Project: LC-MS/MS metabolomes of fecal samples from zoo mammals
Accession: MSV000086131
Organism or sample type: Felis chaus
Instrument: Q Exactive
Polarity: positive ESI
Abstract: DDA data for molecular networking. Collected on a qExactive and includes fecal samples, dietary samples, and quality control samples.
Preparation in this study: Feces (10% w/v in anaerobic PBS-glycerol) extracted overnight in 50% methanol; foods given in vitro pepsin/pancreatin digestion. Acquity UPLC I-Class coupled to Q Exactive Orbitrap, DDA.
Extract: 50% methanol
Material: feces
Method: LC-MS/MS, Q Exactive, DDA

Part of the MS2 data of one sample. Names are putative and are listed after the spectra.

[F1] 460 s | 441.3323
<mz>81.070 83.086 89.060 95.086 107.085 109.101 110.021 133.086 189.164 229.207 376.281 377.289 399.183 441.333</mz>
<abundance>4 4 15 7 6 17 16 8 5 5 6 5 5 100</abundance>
<label>"C6H9+" "C6H11+" "" "C7H11+" "C8H11+" "C8H13+" "" "" "C14H21+" "" "" "" "" "precursor"</label>
[F2] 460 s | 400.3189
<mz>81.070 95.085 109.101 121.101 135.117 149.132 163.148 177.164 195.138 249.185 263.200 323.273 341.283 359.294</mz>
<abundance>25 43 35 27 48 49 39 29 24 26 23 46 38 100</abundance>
<label>"C6H9+" "C7H11+" "C8H13+" "C9H13+" "C10H15+" "C11H17+" "C12H19+" "C13H21+" "C12H19O2+" "C16H25O2+" "C17H27O2+" "C24H35+" "C24H37O+" "C24H39O2+"</label>
[F3] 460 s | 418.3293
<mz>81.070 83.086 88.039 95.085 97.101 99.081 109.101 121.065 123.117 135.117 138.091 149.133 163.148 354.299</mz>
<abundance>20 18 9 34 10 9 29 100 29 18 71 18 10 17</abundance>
<label>"C6H9+" "C6H11+" "C3H6NO2+" "C7H11+" "C7H13+" "C6H11O+" "C8H13+" "C8H9O+" "C9H15+" "C10H15+" "C8H12NO+" "C11H17+" "C12H19+" "C21H40NO3+"</label>
[F4] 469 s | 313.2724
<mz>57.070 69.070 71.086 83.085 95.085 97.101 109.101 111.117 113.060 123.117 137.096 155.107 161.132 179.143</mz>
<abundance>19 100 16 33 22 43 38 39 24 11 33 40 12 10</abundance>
<label>"C4H9+" "C5H9+" "C5H11+" "C6H11+" "C7H11+" "C7H13+" "C8H13+" "C8H15+" "C6H9O2+" "C9H15+" "C9H13O+" "C9H15O2+" "" ""</label>
[F5] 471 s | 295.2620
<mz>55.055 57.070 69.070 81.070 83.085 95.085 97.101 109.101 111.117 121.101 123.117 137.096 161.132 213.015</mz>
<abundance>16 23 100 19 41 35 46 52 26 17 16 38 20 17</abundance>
<label>"C4H7+" "C4H9+" "C5H9+" "C6H9+" "C6H11+" "C7H11+" "C7H13+" "C8H13+" "C8H15+" "C9H13+" "C9H15+" "C9H13O+" "C12H17+" ""</label>
[F6] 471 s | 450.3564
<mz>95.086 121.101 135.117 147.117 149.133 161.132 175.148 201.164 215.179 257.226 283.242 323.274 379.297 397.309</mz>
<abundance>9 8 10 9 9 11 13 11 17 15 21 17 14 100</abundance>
<label>"C7H11+" "C9H13+" "C10H15+" "C11H15+" "C11H17+" "C12H17+" "C13H19+" "C15H21+" "C16H23+" "C19H29+" "" "C24H35+" "" "C27H41O2+"</label>
[F7] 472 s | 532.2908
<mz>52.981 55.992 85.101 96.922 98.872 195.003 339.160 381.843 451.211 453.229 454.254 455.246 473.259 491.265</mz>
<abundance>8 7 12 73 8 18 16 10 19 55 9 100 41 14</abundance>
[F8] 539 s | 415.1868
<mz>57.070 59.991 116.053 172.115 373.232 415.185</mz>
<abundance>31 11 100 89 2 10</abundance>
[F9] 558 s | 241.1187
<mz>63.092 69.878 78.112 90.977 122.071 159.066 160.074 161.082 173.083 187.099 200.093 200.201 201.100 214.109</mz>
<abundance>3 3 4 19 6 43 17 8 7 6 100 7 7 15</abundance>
<label>"" "" "" "" "C6H8N3+" "C8H7N4+" "C8H8N4+•" "C8H9N4+" "C9H9N4+" "" "C10H10N5+" "" "" "C11H12N5+"</label>

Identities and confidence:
F1 (441.3323): Ion formula C27H46NaO3+; adduct and structure open. Likely class: Steroids and steroid derivatives. Another ion of the same compound would help confirm this.
F2 (400.3189): Ion formula C26H42NO2+; adduct and structure open. Likely class: Steroids and steroid derivatives.
F3 (418.3293): Ion formula C26H44NO3+; adduct and structure open. Likely class: Phenols.
F4 (313.2724): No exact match. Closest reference: FA 16:1 ([M+H]+ 255.2319), shifted by +58.0419 (+C3H6O). Formula C19H36O3, [M+H]+. Treat the relationship as a lead only.
F5 (295.2620): Ion formula C19H35O2+; adduct and structure open.
F6 (450.3564): Ion formula C27H48NO4+; adduct and structure open.
F7 (532.2908): Not annotated.
F8 (415.1868): Unknown.
F9 (241.1187): Tentative composition C12H13N6+.
